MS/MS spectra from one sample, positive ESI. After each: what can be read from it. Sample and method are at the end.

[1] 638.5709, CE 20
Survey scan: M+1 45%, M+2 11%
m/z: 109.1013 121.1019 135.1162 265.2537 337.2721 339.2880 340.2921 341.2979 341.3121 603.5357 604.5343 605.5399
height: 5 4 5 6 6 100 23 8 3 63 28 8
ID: Composition C39H76NO5+; not identified further. (p = 1.00). Eluted at 344 s.
Peaks: 109.1013: C8H13+; 121.1019: C9H13+; 135.1162: C10H15+; 265.2537: C18H33O+; 337.2721: C21H37O3+; 339.2880: C21H39O3+; 603.5357: C39H71O4+ (H2O + NH3 lost); 604.5343: C38H70NO4+ (CH6O lost)

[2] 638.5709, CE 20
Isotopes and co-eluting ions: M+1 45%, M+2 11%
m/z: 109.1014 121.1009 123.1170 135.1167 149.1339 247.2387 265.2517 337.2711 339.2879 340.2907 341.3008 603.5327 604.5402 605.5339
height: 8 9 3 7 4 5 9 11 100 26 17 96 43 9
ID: diacylglycerol; DG 18:1_18:1; C39H72O5; [M+NH4]+. Eluted at 344 s.
Peaks: 109.1014: C8H13+; 121.1009: C9H13+; 135.1167: C10H15+; 265.2517: C18H33O+; 337.2711: C21H37O3+; 339.2879: C21H39O3+; 603.5327: C39H71O4+ (H2O + NH3 lost)

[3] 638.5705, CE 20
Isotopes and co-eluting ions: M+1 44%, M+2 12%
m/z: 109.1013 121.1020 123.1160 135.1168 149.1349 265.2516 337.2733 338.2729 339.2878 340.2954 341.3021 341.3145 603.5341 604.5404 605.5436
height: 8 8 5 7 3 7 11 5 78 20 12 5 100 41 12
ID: Head-group and chain ions give diacylglycerol: DG 18:1_18:1, C39H72O5, [M+NH4]+. Eluted at 345 s.
Peaks: 109.1013: C8H13+; 121.1020: C9H13+; 123.1160: C9H15+; 135.1168: C10H15+; 265.2516: C18H33O+; 337.2733: C21H37O3+; 339.2878: C21H39O3+; 603.5341: C39H71O4+ (H2O + NH3 lost)

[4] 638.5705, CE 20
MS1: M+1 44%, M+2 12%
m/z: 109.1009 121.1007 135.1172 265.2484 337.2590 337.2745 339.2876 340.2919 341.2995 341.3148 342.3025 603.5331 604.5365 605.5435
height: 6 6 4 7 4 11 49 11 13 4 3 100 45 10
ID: diacylglycerol; DG 18:1_18:1; C39H72O5; [M+NH4]+. Eluted at 346 s.
Peaks: 109.1009: C8H13+; 121.1007: C9H13+; 135.1172: C10H15+; 337.2745: C21H37O3+; 339.2876: C21H39O3+; 603.5331: C39H71O4+ (H2O + NH3 lost)

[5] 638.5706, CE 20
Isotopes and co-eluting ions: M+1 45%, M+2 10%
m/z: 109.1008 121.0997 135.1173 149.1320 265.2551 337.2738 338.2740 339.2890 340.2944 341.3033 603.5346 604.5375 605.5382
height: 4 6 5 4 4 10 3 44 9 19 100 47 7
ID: Level 3: DG 36:2 | C39H72O5 | [M+NH4]+. Eluted at 347 s.
Peaks: 109.1008: C8H13+; 135.1173: C10H15+; 149.1320: C11H17+; 337.2738: C21H37O3+; 339.2890: C21H39O3+; 341.3033: C21H41O3+; 603.5346: C39H71O4+ (H2O + NH3 lost)

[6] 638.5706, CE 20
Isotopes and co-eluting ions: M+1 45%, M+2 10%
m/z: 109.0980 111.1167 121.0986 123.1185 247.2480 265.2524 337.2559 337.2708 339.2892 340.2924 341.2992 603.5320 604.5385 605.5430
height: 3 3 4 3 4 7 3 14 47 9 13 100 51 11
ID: Level 3: DG 18:1_18:1 | C39H72O5 | [M+NH4]+. Eluted at 347 s.
Peaks: 265.2524: C18H33O+; 339.2892: C21H39O3+; 603.5320: C39H71O4+ (H2O + NH3 lost)

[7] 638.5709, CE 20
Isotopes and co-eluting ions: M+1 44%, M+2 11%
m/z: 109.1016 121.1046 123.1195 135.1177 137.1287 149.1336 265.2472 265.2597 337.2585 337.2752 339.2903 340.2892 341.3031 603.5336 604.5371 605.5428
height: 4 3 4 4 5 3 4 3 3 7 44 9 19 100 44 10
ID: DG 36:2, C39H72O5, [M+NH4]+; diacylglycerol by its class-specific fragments. Eluted at 348 s.
Peaks: 109.1016: C8H13+; 135.1177: C10H15+; 337.2752: C21H37O3+; 339.2903: C21H39O3+; 341.3031: C21H41O3+; 603.5336: C39H71O4+ (H2O + NH3 lost)

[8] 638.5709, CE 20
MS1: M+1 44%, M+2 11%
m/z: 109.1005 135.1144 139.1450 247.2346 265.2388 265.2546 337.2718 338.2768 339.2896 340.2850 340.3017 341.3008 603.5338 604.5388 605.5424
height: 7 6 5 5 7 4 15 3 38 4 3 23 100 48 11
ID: Fragments are those of a diacylglycerol. Mass fits DG 36:2, C39H72O5, as [M+NH4]+. Eluted at 348 s.
Peaks: 109.1005: C8H13+; 337.2718: C21H37O3+; 339.2896: C21H39O3+; 340.2850: C20H38NO3+; 603.5338: C39H71O4+ (H2O + NH3 lost)

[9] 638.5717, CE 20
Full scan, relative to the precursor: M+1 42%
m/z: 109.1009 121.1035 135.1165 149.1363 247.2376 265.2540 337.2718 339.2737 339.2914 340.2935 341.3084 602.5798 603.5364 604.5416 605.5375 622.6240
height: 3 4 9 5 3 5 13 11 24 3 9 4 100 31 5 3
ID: Level 3: DG 36:2 | C39H72O5 | [M+NH4]+. Eluted at 349 s.
Peaks: 135.1165: C10H15+; 265.2540: C18H33O+; 337.2718: C21H37O3+; 339.2914: C21H39O3+; 603.5364: C39H71O4+ (H2O + NH3 lost)

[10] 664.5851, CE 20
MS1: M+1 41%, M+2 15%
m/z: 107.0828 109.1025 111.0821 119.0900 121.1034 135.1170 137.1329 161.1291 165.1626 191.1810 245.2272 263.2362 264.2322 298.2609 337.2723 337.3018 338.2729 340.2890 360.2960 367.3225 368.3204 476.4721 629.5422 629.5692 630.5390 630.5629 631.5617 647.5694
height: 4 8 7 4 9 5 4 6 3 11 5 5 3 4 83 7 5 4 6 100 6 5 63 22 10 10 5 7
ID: Composition C41H78NO5+; not identified further. (p = 0.99). Eluted at 349 s.
Peaks: 109.1025: C8H13+; 135.1170: C10H15+; 137.1329: C10H17+; 191.1810: C14H23+; 245.2272: C18H29+; 263.2362: C18H31O+; 337.2723: C21H37O3+; 367.3225: C23H43O3+

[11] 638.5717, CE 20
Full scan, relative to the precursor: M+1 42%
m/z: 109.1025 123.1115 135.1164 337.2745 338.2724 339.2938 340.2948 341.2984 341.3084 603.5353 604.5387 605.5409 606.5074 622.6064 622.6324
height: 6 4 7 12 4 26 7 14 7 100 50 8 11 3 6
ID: Composition C39H76NO5+; not identified further. Class: Glycerolipids. (p = 1.00). Eluted at 350 s.
Peaks: 109.1025: C8H13+; 135.1164: C10H15+; 337.2745: C21H37O3+; 603.5353: C39H71O4+ (H2O + NH3 lost)

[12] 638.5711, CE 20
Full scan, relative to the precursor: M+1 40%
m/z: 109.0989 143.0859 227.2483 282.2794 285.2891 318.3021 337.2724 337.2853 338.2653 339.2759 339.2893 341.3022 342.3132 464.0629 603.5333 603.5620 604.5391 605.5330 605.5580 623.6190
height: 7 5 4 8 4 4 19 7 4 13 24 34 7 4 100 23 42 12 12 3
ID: Composition C39H76NO5+; not identified further. (p = 1.00). Eluted at 350 s.
Peaks: 143.0859: C11H11+; 282.2794: C18H36NO+; 337.2724: C21H37O3+; 339.2893: C21H39O3+; 603.5333: C39H71O4+ (H2O + NH3 lost)

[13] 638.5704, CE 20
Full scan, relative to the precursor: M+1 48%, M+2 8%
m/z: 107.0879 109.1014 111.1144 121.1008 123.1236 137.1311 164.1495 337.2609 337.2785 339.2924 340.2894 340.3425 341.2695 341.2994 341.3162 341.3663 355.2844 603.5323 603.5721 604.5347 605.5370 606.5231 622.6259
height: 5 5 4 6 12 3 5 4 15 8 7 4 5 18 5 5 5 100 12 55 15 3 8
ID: Composition C39H76NO5+; not identified further. Class: Glycerolipids. (p = 1.00). Eluted at 351 s.
Peaks: 109.1014: C8H13+; 121.1008: C9H13+; 341.2695: C20H37O4+; 355.2844: C21H39O4+; 603.5323: C39H71O4+ (H2O + NH3 lost); 604.5347: C38H70NO4+ (CH6O lost)

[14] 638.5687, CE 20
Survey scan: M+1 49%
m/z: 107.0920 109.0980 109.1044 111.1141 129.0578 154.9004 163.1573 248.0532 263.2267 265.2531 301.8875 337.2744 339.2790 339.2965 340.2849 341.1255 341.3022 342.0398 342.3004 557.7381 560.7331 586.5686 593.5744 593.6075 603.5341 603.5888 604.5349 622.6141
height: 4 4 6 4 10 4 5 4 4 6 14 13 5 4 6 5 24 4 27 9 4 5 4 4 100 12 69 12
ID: Composition C39H76NO5+; not identified further. Class: Glycerolipids. (p = 0.95). Eluted at 352 s.
Peaks: 265.2531: C18H33O+; 337.2744: C21H37O3+; 340.2849: C20H38NO3+; 341.3022: C21H41O3+; 342.3004: C20H40NO3+; 603.5341: C39H71O4+ (H2O + NH3 lost); 604.5349: C38H70NO4+ (CH6O lost)

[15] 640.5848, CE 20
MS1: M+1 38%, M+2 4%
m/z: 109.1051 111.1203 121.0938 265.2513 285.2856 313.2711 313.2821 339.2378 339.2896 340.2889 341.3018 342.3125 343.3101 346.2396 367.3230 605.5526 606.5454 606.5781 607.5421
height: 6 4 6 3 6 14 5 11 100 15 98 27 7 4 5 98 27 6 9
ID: Composition C39H78NO5+; not identified further. (p = 1.00). Eluted at 364 s.
Peaks: 339.2896: C21H39O3+; 367.3230: C23H43O3+; 605.5526: C39H73O4+ (H2O + NH3 lost); 606.5454: C38H72NO4+ (CH6O lost)

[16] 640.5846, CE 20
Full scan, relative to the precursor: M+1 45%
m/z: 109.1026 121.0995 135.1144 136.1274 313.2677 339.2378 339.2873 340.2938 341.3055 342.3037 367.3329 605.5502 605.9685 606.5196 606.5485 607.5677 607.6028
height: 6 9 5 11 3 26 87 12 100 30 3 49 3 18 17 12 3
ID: Composition C39H78NO5+; not identified further. Class: Glycerolipids. (p = 1.00). Eluted at 365 s.
Peaks: 339.2873: C21H39O3+; 341.3055: C21H41O3+; 605.5502: C39H73O4+ (H2O + NH3 lost); 606.5485: C38H72NO4+ (CH6O lost)

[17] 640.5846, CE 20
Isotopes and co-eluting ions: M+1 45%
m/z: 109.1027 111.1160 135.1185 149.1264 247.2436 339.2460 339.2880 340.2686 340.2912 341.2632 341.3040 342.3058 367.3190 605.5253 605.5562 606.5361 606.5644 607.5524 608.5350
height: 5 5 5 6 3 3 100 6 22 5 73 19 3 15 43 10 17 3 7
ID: Head-group and chain ions give diacylglycerol: DG 18:0_18:1, C39H74O5, [M+NH4]+. Eluted at 365 s.
Peaks: 111.1160: C8H15+; 339.2880: C21H39O3+; 341.3040: C21H41O3+

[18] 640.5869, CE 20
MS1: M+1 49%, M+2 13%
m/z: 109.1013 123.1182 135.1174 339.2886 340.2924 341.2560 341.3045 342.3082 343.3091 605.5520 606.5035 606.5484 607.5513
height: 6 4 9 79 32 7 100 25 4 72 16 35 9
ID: Composition C39H78NO5+; not identified further. (p = 1.00). Eluted at 366 s.
Peaks: 109.1013: C8H13+; 135.1174: C10H15+; 339.2886: C21H39O3+; 341.3045: C21H41O3+; 605.5520: C39H73O4+ (H2O + NH3 lost); 606.5484: C38H72NO4+ (CH6O lost)

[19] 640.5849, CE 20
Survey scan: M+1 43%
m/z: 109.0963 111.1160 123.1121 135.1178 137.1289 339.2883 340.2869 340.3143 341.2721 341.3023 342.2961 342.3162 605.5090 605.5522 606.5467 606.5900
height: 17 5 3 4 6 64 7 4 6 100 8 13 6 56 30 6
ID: Composition C39H78NO5+; not identified further. (p = 1.00). Eluted at 367 s.
Peaks: 111.1160: C8H15+; 135.1178: C10H15+; 339.2883: C21H39O3+; 340.2869: C20H38NO3+; 341.3023: C21H41O3+; 342.3162: C24H40N+; 605.5522: C39H73O4+ (H2O + NH3 lost); 606.5467: C38H72NO4+ (CH6O lost)

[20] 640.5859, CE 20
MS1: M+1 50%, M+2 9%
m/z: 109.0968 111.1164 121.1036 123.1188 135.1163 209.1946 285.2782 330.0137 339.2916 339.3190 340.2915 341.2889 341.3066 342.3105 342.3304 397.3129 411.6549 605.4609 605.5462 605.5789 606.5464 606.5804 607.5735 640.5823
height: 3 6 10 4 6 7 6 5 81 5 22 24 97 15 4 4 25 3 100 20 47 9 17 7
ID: Composition C39H78NO5+; not identified further. (p = 1.00). Eluted at 368 s.
Peaks: 111.1164: C8H15+; 135.1163: C10H15+; 285.2782: C18H37O2+; 341.3066: C21H41O3+; 605.5462: C39H73O4+ (H2O + NH3 lost); 606.5464: C38H72NO4+ (CH6O lost); 640.5823: C39H78NO5+ (precursor)

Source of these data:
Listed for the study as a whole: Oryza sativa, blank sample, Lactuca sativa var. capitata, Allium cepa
Acquired on: Waters Xevo G2 Q-Tof
Sample: tissue: caryopsis; cultivar: Koshihikari; organism: Oryza sativa
Project: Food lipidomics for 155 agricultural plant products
